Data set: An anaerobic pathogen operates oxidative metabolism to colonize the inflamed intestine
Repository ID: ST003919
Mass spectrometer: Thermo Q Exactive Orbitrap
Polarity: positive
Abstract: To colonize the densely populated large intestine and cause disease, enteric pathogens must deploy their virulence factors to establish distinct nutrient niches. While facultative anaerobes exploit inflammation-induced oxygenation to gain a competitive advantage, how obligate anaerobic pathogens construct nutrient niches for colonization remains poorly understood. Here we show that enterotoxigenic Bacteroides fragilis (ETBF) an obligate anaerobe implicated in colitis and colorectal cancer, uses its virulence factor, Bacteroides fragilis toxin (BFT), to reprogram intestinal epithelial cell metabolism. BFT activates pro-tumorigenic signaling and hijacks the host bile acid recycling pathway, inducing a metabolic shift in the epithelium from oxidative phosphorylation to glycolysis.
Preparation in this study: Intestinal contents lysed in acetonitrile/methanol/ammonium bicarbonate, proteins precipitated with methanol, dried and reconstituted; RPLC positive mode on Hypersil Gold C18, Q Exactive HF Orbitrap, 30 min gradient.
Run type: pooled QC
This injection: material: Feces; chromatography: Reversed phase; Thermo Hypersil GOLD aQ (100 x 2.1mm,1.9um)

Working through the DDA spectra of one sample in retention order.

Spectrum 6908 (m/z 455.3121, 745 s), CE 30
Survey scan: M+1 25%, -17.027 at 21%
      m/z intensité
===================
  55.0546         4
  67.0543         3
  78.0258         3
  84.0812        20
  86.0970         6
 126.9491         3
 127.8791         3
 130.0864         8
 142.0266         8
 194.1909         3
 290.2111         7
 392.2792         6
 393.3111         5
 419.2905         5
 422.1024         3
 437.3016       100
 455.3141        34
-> Ion C24H43N2O6+, likely [M+H]+ of C24H42N2O6; structure open.
Peaks:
  455.3141 = C24H43N2O6+ (precursor)
  437.3016 = C24H41N2O5+ (loss of H2O)
  419.2905 = C24H39N2O4+ (loss of 2 H2O)
  393.3111 = C23H41N2O3+ (loss of CH2O3)
  392.2792 = C23H38NO4+ (loss of CH5NO2)
  290.2111 = C18H28NO2+
  130.0864 = C6H12NO2+
  86.0970 = C5H12N+
  84.0812 = C5H10N+

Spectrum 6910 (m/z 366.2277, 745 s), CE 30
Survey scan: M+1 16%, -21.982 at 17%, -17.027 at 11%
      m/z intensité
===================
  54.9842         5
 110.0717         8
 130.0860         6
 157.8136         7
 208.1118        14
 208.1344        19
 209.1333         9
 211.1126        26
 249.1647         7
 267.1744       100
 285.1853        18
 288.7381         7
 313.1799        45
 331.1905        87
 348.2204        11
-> Ion C20H32NO5+, likely [M+NH4]+ of C20H28O5; structure open. Class: Prenol lipids.
Peaks:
  331.1905 = C20H27O4+ (loss of H2O + NH3)
  313.1799 = C20H25O3+ (loss of 2 H2O + NH3)
  285.1853 = C19H25O2+ (loss of CH7NO3)
  267.1744 = C19H23O+ (loss of CH9NO4)
  249.1647 = C19H21+
  208.1344 = C12H18NO2+

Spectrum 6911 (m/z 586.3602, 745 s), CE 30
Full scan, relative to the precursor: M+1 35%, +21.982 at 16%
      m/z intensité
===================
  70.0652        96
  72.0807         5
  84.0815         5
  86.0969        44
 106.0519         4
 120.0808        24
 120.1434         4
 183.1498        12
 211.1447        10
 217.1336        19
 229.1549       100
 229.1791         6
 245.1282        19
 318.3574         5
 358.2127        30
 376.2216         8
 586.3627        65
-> Ion C31H48N5O6+, likely [M+H]+ of C31H47N5O6; structure open. Class: Polypeptides.
Peaks:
  586.3627 = C31H48N5O6+ (precursor)
  358.2127 = C20H28N3O3+
  245.1282 = C14H17N2O2+
  229.1549 = C11H21N2O3+
  217.1336 = C13H17N2O+
  211.1447 = C11H19N2O2+
  183.1498 = C10H19N2O+
  120.0808 = C8H10N+
  86.0969 = C5H12N+
  84.0815 = C5H10N+
  72.0807 = C4H10N+
  70.0652 = C4H8N+

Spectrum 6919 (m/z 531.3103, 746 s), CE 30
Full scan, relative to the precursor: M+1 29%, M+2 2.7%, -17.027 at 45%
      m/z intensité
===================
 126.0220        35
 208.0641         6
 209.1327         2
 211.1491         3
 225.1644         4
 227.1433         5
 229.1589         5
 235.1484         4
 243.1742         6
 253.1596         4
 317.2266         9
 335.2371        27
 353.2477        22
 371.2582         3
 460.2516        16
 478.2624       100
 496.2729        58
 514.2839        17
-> Level 3: related to the [M+NH4]+ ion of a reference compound, CC(CCC(=O)O)C1CCC2C3C(O)CC4CC(NCCS(=O)(=O)O)CCC4(C)C3CCC12C, with +O -H2 (+13.9793 Da). 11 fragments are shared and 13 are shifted. Formula C26H43NO7S, [M+NH4]+. The formula is firmer than the structure.
Peaks:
  514.2839 = C26H44NO7S+ (loss of NH3)
  496.2729 = C26H42NO6S+ (loss of H2O + NH3)
  478.2624 = C26H40NO5S+ (loss of 2 H2O + NH3)
  460.2516 = C26H38NO4S+ (loss of H9NO3)
  371.2582 = C24H35O3+
  253.1596 = C18H21O+
  229.1589 = C16H21O+
  227.1433 = C16H19O+
  225.1644 = C17H21+
  211.1491 = C16H19+
  126.0220 = C2H8NO3S+

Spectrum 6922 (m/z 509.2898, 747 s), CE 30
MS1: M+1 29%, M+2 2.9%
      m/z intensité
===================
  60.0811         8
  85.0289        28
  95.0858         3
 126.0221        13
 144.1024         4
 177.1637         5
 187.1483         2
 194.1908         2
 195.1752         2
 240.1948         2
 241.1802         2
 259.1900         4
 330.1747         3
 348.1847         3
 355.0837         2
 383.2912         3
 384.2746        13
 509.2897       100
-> Ion C23H45N2O8S+, likely [M+H]+ of C23H44N2O8S; structure open. Class: Fatty Acyls.
Structure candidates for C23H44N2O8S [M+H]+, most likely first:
  C[N+](C)(C)CC(CC(=O)[O-])OC(=O)CCCCCCCCCCCCC(=O)NCCS(=O)(=O)O (in silico), p=0.22
  other, p=0.78
Peaks:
  509.2897 = C23H45N2O8S+ (precursor)
  384.2746 = C21H38NO5+
  383.2912 = C21H39N2O4+
  348.1847 = C16H30NO5S+
  330.1747 = C16H28NO4S+
  259.1900 = C14H27O4+
  241.1802 = C14H25O3+
  195.1752 = C13H23O+
  194.1908 = C13H24N+
  187.1483 = C14H19+
  177.1637 = C13H21+
  144.1024 = C7H14NO2+
  126.0221 = C2H8NO3S+
  95.0858 = C7H11+
  85.0289 = C4H5O2+
  60.0811 = C3H10N+

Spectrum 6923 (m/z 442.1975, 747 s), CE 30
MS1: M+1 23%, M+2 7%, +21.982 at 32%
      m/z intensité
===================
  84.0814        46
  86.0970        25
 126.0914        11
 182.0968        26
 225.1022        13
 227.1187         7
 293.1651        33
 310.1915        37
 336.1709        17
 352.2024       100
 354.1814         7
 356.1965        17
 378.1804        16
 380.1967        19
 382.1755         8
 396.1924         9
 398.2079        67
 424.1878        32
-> Ion C23H28N3O6+, likely [M+H]+ of C23H27N3O6; structure open.
Peaks:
  424.1878 = C23H26N3O5+ (loss of H2O)
  398.2079 = C22H28N3O4+ (loss of CO2)
  396.1924 = C22H26N3O4+ (loss of CH2O2)
  382.1755 = C21H24N3O4+ (loss of C2H4O2)
  380.1967 = C22H26N3O3+ (loss of CH2O3)
  378.1804 = C22H24N3O3+ (loss of CH2O2 + H2O)
  356.1965 = C20H26N3O3+ (loss of C3H2O3)
  354.1814 = C20H24N3O3+ (loss of C3H4O3)
  352.2024 = C21H26N3O2+ (loss of C2H2O4)
  336.1709 = C20H22N3O2+
  310.1915 = C19H24N3O+
  293.1651 = C19H21N2O+
  227.1187 = C14H15N2O+
  225.1022 = C14H13N2O+
  182.0968 = C13H12N+
  126.0914 = C7H12NO+
  86.0970 = C5H12N+
  84.0814 = C5H10N+

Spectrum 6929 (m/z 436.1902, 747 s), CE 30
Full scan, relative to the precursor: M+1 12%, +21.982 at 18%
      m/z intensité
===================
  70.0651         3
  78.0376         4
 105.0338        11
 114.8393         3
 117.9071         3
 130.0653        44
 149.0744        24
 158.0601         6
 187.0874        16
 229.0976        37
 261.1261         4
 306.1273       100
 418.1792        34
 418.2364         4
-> Ion C21H30N3O5S+, likely [M+H]+ of C21H29N3O5S; structure open.
Structure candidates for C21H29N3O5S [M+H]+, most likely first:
  CC(C)(CO)C(O)C(=O)NCCC(=O)NCCSC(=O)Cc1c[nH]c2ccccc12 (in silico), p=0.11
  other, p=0.89
Peaks:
  418.1792 = C21H28N3O4S+ (loss of H2O)
  306.1273 = C15H20N3O2S+
  261.1261 = C11H21N2O3S+
  229.0976 = C13H13N2O2+
  187.0874 = C11H11N2O+
  158.0601 = C10H8NO+
  149.0744 = C5H13N2OS+
  130.0653 = C9H8N+
  105.0338 = C7H5O+
  78.0376 = C2H8NS+

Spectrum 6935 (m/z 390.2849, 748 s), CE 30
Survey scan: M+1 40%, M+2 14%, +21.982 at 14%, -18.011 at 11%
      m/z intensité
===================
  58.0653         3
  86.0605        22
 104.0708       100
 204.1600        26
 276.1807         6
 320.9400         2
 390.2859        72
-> Precursor ion composition C20H40NO6+; no structure assigned.
Peaks:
  390.2859 = C20H40NO6+ (precursor)
  276.1807 = C13H26NO5+
  204.1600 = C10H22NO3+
  104.0708 = C4H10NO2+
  86.0605 = C4H8NO+

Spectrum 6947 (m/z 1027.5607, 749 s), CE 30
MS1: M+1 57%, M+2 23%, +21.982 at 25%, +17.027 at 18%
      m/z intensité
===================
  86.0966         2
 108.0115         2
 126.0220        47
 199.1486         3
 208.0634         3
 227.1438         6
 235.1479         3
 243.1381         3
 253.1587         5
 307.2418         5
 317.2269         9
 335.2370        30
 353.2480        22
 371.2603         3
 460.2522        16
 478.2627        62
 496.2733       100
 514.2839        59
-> Ion formula C52H87N2O14S2+; adduct and structure open. Class: Steroids and steroid derivatives.
Peaks:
  514.2839 = C26H44NO7S+
  496.2733 = C26H42NO6S+
  478.2627 = C26H40NO5S+
  460.2522 = C26H38NO4S+
  227.1438 = C16H19O+
  126.0220 = C2H8NO3S+

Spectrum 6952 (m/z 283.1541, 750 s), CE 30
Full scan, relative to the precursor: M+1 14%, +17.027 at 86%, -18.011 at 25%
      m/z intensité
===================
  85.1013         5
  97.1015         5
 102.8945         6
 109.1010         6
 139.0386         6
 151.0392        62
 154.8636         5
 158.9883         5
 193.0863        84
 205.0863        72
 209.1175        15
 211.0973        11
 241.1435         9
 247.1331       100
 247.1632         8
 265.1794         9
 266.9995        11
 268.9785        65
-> Ion formula probably C15H23O5+.
Peaks:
  247.1331 = C15H19O3+ (loss of 2 H2O)
  241.1435 = C13H21O4+ (loss of C2H2O)
  211.0973 = C11H15O4+ (loss of C4H8O)
  209.1175 = C12H17O3+ (loss of C3H6O2)
  205.0863 = C12H13O3+ (loss of C3H10O2)
  193.0863 = C11H13O3+ (loss of C4H10O2)
  151.0392 = C8H7O3+
  139.0386 = C7H7O3+
  109.1010 = C8H13+
  97.1015 = C7H13+
  85.1013 = C6H13+

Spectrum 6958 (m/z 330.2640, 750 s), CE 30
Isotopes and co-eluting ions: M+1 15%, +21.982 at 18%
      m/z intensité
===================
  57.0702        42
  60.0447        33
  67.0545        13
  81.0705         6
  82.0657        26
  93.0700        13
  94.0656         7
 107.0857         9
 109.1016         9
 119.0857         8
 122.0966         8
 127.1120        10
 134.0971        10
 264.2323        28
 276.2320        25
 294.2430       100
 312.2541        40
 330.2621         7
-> Ion C18H36NO4+, likely [M+H]+ of C18H35NO4; structure open.
Peaks:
  330.2621 = C18H36NO4+ (precursor)
  312.2541 = C18H34NO3+ (loss of H2O)
  294.2430 = C18H32NO2+ (loss of 2 H2O)
  276.2320 = C18H30NO+ (loss of 3 H2O)
  264.2323 = C17H30NO+ (loss of CH6O3)
  134.0971 = C9H12N+
  127.1120 = C8H15O+
  122.0966 = C8H12N+
  119.0857 = C9H11+
  109.1016 = C8H13+
  107.0857 = C8H11+
  94.0656 = C6H8N+
  93.0700 = C7H9+
  82.0657 = C5H8N+
  81.0705 = C6H9+
  67.0545 = C5H7+
  60.0447 = C2H6NO+
  57.0702 = C4H9+

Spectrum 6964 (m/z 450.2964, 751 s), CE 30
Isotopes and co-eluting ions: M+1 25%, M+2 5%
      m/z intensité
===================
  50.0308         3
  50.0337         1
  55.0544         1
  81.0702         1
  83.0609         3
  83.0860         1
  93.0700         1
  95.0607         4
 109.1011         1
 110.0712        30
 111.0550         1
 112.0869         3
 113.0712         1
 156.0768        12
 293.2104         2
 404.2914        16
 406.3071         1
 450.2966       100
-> Ion C24H40N3O5+, likely [M+H]+ of C24H39N3O5; structure open. Class: Carboxylic acids and derivatives.
Peaks:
  450.2966 = C24H40N3O5+ (precursor)
  404.2914 = C23H38N3O3+ (loss of CH2O2)
  156.0768 = C6H10N3O2+
  112.0869 = C5H10N3+
  110.0712 = C5H8N3+
  95.0607 = C5H7N2+
  83.0860 = C6H11+
  83.0609 = C4H7N2+
  81.0702 = C6H9+
  55.0544 = C4H7+

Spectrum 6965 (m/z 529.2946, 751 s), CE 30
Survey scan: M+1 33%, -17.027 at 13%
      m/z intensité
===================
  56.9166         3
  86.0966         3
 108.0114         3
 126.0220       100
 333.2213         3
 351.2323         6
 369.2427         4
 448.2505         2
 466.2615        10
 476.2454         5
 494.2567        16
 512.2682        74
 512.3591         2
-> Ion C26H45N2O7S+, likely [M+NH4]+ of C26H41NO7S; structure open. Class: Steroids and steroid derivatives.
Peaks:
  512.2682 = C26H42NO7S+ (loss of NH3)
  494.2567 = C26H40NO6S+ (loss of H2O + NH3)
  466.2615 = C25H40NO5S+ (loss of CH5NO2)
  126.0220 = C2H8NO3S+

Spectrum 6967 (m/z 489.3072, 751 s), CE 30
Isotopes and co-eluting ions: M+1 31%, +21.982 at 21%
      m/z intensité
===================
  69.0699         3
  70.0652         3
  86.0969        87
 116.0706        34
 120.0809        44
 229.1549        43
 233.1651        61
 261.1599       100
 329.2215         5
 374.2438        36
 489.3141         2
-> Ion C26H41N4O5+, likely [M+H]+ of C26H40N4O5; structure open. Class: Polypeptides.
Structure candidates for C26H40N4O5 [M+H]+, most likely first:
  CCC(C)C(N)C(=O)NC(Cc1ccccc1)C(=O)NC(C(=O)N1CCCC1C(=O)O)C(C)CC (in silico), p=0.09
  CCC(C)C(N)C(=O)NC(Cc1ccccc1)C(=O)NC(CC(C)C)C(=O)N1CCCC1C(=O)O (in silico), p=0.03
  CCC(C)C(NC(=O)C(Cc1ccccc1)NC(=O)C(N)CC(C)C)C(=O)N1CCCC1C(=O)O (in silico), p=0.03
  other, p=0.85
Peaks:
  374.2438 = C21H32N3O3+
  261.1599 = C15H21N2O2+
  233.1651 = C14H21N2O+
  229.1549 = C11H21N2O3+
  120.0809 = C8H10N+
  116.0706 = C5H10NO2+
  86.0969 = C5H12N+

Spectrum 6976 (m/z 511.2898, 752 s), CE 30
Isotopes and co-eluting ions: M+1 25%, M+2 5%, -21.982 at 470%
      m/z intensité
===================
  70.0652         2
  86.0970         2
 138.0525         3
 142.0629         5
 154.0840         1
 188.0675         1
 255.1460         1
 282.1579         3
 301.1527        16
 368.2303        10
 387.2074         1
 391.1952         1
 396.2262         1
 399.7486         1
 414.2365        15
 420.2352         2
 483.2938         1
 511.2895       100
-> Ion C26H40N4NaO5+, likely [M+Na]+ of C26H40N4O5; structure open. Class: Polypeptides.
Peaks:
  511.2895 = C26H40N4NaO5+ (precursor)
  483.2938 = C25H40N4NaO4+ (loss of CO)
  420.2352 = C19H33N4NaO5+•
  414.2365 = C21H33N3NaO4+ (loss of C5H7NO)
  396.2262 = C21H31N3NaO3+
  391.1952 = C17H28N4NaO5+
  387.2074 = C25H27N2O2+
  368.2303 = C20H31N3NaO2+
  301.1527 = C15H22N2NaO3+
  282.1579 = C15H21N3NaO+
  255.1460 = C11H19N4O3+
  154.0840 = C6H13NNaO2+
  142.0629 = C8H9NNa+
  138.0525 = C5H9NNaO2+
  86.0970 = C5H12N+
  70.0652 = C4H8N+

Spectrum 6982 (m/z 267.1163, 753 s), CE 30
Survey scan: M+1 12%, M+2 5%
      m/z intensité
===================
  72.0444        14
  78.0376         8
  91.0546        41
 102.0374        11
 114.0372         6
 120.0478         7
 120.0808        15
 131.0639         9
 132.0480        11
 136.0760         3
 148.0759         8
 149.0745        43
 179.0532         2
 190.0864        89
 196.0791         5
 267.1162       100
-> Ion formula C13H19N2O2S+; adduct and structure open.
Peaks:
  267.1162 = C13H19N2O2S+ (precursor)
  196.0791 = C10H14NOS+ (loss of C3H5NO)
  190.0864 = C11H12NO2+ (loss of C2H7NS)
  149.0745 = C5H13N2OS+
  148.0759 = C9H10NO+
  132.0480 = C5H10NOS+
  131.0639 = C5H11N2S+
  120.0808 = C8H10N+
  120.0478 = C4H10NOS+
  114.0372 = C5H8NS+
  102.0374 = C4H8NS+
  91.0546 = C7H7+
  78.0376 = C2H8NS+
  72.0444 = C3H6NO+

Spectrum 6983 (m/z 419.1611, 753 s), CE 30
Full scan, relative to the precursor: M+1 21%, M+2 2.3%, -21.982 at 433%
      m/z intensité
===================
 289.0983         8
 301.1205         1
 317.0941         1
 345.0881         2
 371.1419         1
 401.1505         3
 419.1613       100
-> Ion C19H28N2NaO5S+, likely [M+Na]+ of C19H28N2O5S; structure open.
Structure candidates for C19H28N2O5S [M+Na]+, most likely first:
  CC(C)(CO)C(O)C(=O)NCCC(=O)NCCSC(=O)Cc1ccccc1 (in silico), p=0.21
  other, p=0.79
Peaks:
  419.1613 = C19H28N2NaO5S+ (precursor)
  401.1505 = C19H26N2NaO4S+ (loss of H2O)
  345.0881 = C15H18N2NaO4S+ (loss of C4H10O)
  317.0941 = C14H18N2NaO3S+
  301.1205 = C11H22N2NaO4S+
  289.0983 = C13H18N2NaO2S+

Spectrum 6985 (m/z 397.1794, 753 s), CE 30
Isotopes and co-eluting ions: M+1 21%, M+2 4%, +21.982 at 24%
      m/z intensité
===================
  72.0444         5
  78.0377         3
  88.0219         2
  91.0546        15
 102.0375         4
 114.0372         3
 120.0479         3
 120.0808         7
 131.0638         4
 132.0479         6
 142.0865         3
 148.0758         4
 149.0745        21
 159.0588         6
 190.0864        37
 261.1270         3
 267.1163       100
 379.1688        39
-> Ion C19H29N2O5S+, likely [M+H]+ of C19H28N2O5S; structure open.
Structure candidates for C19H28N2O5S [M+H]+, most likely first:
  CC(C)(CO)C(O)C(=O)NCCC(=O)NCCSC(=O)Cc1ccccc1 (in silico), p=0.24
  other, p=0.76
Peaks:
  379.1688 = C19H27N2O4S+ (loss of H2O)
  267.1163 = C13H19N2O2S+
  190.0864 = C11H12NO2+
  159.0588 = C6H11N2OS+
  149.0745 = C5H13N2OS+
  148.0758 = C9H10NO+
  132.0479 = C5H10NOS+
  120.0808 = C8H10N+
  102.0375 = C4H8NS+
  91.0546 = C7H7+
  72.0444 = C3H6NO+

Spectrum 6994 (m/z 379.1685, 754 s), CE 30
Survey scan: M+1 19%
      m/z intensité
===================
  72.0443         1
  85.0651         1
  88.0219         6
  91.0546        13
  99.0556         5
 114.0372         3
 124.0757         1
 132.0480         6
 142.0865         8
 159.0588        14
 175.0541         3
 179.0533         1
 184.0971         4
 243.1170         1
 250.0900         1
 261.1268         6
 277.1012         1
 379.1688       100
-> Ion formula C19H27N2O4S+; adduct and structure open.
Structure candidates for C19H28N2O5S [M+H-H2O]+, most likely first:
  CC(C)(CO)C(O)C(=O)NCCC(=O)NCCSC(=O)Cc1ccccc1 (in silico), p=0.13
  other, p=0.87
Peaks:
  379.1688 = C19H27N2O4S+ (precursor)
  277.1012 = C14H17N2O2S+
  261.1268 = C11H21N2O3S+
  250.0900 = C13H16NO2S+
  243.1170 = C11H19N2O2S+
  184.0971 = C9H14NO3+
  179.0533 = C10H11OS+
  159.0588 = C6H11N2OS+
  142.0865 = C7H12NO2+
  132.0480 = C5H10NOS+
  124.0757 = C7H10NO+
  114.0372 = C5H8NS+
  99.0556 = C4H7N2O+
  91.0546 = C7H7+
  88.0219 = C3H6NS+
  85.0651 = C5H9O+
  72.0443 = C3H6NO+

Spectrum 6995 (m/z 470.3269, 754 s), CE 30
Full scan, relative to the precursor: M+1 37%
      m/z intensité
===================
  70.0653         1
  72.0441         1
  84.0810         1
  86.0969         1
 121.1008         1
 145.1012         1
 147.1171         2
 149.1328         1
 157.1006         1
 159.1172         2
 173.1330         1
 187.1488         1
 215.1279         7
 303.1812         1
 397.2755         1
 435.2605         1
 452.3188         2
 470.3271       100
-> Ion formula probably C29H44NO4+.
Peaks:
  470.3271 = C29H44NO4+ (precursor)
  215.1279 = C11H19O4+
  187.1488 = C14H19+
  173.1330 = C13H17+
  159.1172 = C12H15+
  157.1006 = C12H13+
  149.1328 = C11H17+
  147.1171 = C11H15+
  145.1012 = C11H13+
  121.1008 = C9H13+
  86.0969 = C5H12N+
  84.0810 = C5H10N+
  72.0441 = C3H6NO+
  70.0653 = C4H8N+

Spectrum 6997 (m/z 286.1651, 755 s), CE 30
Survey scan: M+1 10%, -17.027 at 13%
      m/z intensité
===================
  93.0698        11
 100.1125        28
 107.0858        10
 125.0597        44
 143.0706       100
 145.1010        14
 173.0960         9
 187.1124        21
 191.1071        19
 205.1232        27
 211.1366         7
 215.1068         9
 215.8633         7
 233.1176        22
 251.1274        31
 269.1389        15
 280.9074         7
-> Ion formula C14H24NO5+; adduct and structure open.
Peaks:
  269.1389 = C14H21O5+ (loss of NH3)
  251.1274 = C14H19O4+ (loss of H2O + NH3)
  233.1176 = C14H17O3+ (loss of 2 H2O + NH3)
  215.1068 = C14H15O2+ (loss of H9NO3)
  205.1232 = C13H17O2+ (loss of CH7NO3)
  191.1071 = C12H15O2+ (loss of C2H9NO3)
  187.1124 = C13H15O+ (loss of CH9NO4)
  173.0960 = C12H13O+
  145.1010 = C11H13+
  143.0706 = C7H11O3+
  125.0597 = C7H9O2+
  107.0858 = C8H11+
  93.0698 = C7H9+

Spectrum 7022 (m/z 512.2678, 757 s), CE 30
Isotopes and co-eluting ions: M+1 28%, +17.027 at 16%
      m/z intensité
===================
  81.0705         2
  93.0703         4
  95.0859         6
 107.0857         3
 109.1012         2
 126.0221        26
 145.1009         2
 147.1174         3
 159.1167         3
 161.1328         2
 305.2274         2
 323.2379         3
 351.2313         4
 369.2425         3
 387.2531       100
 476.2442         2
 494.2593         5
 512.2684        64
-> Level 3: related to the [M+H-2H2O]+ ion of taurohyocholic acid, CC(CCC(=O)NCCS(=O)(=O)O)C1CCC2C3C(O)C(O)C4CC(O)CCC4(C)C3CCC12C, with +O2 (+31.9898 Da). 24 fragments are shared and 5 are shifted. That gives C26H42NO7S+. The scaffold is a hypothesis.
Peaks:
  512.2684 = C26H42NO7S+ (precursor)
  387.2531 = C24H35O4+
  369.2425 = C24H33O3+
  351.2313 = C24H31O2+
  161.1328 = C12H17+
  159.1167 = C12H15+
  147.1174 = C11H15+
  145.1009 = C11H13+
  126.0221 = C2H8NO3S+
  109.1012 = C8H13+
  107.0857 = C8H11+
  95.0859 = C7H11+
  93.0703 = C7H9+
  81.0705 = C6H9+

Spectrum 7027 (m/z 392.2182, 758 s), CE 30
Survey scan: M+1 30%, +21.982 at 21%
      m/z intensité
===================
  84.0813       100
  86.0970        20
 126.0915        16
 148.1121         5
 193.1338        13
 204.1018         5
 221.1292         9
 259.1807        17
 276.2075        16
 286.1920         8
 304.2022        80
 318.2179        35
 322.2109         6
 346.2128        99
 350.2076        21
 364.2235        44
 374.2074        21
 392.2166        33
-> Ion formula probably C20H30N3O5+.
Peaks:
  392.2166 = C20H30N3O5+ (precursor)
  374.2074 = C20H28N3O4+ (loss of H2O)
  364.2235 = C19H30N3O4+ (loss of CO)
  350.2076 = C18H28N3O4+ (loss of C2H2O)
  346.2128 = C19H28N3O3+ (loss of CH2O2)
  318.2179 = C18H28N3O2+ (loss of C2H2O3)
  304.2022 = C17H26N3O2+ (loss of C3H4O3)
  286.1920 = C17H24N3O+
  276.2075 = C16H26N3O+
  259.1807 = C16H23N2O+
  221.1292 = C12H17N2O2+
  204.1018 = C12H14NO2+
  193.1338 = C11H17N2O+
  148.1121 = C10H14N+
  126.0915 = C7H12NO+
  86.0970 = C5H12N+
  84.0813 = C5H10N+

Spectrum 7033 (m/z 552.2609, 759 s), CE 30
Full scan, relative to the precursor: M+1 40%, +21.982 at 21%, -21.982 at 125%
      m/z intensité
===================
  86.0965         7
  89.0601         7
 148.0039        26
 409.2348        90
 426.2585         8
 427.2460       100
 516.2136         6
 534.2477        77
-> Ion C26H43NNaO8S+, likely [M+Na]+ of C26H43NO8S; structure open. Class: Steroids and steroid derivatives.
Structure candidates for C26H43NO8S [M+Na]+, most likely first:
  CC(C=CC(=O)NCCS(=O)(=O)O)C1CCC2C3C(O)C(O)C4CC(O)CCC4(C)C3CC(O)C12C, p=0.15
  other, p=0.85
Peaks:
  427.2460 = C24H36NaO5+
  89.0601 = C4H9O2+
  86.0965 = C5H12N+

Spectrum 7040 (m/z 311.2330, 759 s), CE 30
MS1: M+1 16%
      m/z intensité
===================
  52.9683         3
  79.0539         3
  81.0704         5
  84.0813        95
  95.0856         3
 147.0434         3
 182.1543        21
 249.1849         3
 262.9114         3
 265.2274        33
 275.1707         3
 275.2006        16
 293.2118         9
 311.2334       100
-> Ion formula C17H31N2O3+; adduct and structure open. Class: Carboxylic acids and derivatives.
Peaks:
  311.2334 = C17H31N2O3+ (precursor)
  265.2274 = C16H29N2O+ (loss of CH2O2)
  182.1543 = C11H20NO+
  84.0813 = C5H10N+
  81.0704 = C6H9+

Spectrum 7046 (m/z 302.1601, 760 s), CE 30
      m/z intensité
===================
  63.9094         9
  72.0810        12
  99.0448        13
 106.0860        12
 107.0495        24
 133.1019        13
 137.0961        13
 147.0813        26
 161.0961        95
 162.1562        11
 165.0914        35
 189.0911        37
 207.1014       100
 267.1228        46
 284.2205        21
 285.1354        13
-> Ion C14H24NO6+, likely [M+NH4]+ of C14H20O6; structure open.
Peaks:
  267.1228 = C14H19O5+ (loss of H2O + NH3)
  207.1014 = C12H15O3+ (loss of C2H9NO3)
  189.0911 = C12H13O2+
  165.0914 = C10H13O2+
  161.0961 = C11H13O+
  147.0813 = C10H11O+
  137.0961 = C9H13O+
  133.1019 = C10H13+
  107.0495 = C7H7O+
  99.0448 = C5H7O2+

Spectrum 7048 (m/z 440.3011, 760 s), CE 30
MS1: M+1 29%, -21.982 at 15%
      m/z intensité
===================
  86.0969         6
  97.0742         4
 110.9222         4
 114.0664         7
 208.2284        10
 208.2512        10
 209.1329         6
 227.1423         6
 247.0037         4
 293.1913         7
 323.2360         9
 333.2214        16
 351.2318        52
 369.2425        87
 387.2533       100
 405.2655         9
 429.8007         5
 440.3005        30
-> Ion C24H42NO6+, likely [M+NH4]+ of C24H38O6; structure open. Class: Steroids and steroid derivatives.
Peaks:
  440.3005 = C24H42NO6+ (precursor)
  387.2533 = C24H35O4+ (loss of 2 H2O + NH3)
  369.2425 = C24H33O3+ (loss of H9NO3)
  351.2318 = C24H31O2+ (loss of H11NO4)
  227.1423 = C16H19O+
  209.1329 = C16H17+

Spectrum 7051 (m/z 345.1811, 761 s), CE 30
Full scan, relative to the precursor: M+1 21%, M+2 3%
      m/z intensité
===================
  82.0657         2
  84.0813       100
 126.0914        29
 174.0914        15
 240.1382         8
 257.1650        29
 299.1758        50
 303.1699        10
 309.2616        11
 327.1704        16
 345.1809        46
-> Ion formula probably C19H25N2O4+.
Peaks:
  345.1809 = C19H25N2O4+ (precursor)
  327.1704 = C19H23N2O3+ (loss of H2O)
  303.1699 = C17H23N2O3+ (loss of C2H2O)
  299.1758 = C18H23N2O2+ (loss of CH2O2)
  257.1650 = C16H21N2O+ (loss of C3H4O3)
  240.1382 = C16H18NO+
  174.0914 = C11H12NO+
  126.0914 = C7H12NO+
  84.0813 = C5H10N+

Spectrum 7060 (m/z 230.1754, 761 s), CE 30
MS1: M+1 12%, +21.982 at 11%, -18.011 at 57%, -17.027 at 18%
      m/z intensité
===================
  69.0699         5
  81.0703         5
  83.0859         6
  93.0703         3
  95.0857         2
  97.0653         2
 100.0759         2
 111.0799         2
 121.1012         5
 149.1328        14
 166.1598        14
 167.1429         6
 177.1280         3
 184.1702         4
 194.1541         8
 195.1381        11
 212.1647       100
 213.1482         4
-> Ion formula C12H24NO3+; adduct and structure open. Class: Fatty Acyls.
Peaks:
  212.1647 = C12H22NO2+ (loss of H2O)
  195.1381 = C12H19O2+ (loss of H2O + NH3)
  194.1541 = C12H20NO+ (loss of 2 H2O)
  167.1429 = C11H19O+ (loss of CH5NO2)
  166.1598 = C11H20N+ (loss of CH2O2 + H2O)
  149.1328 = C11H17+ (loss of CH7NO3)
  121.1012 = C9H13+
  83.0859 = C6H11+
  81.0703 = C6H9+
  69.0699 = C5H9+
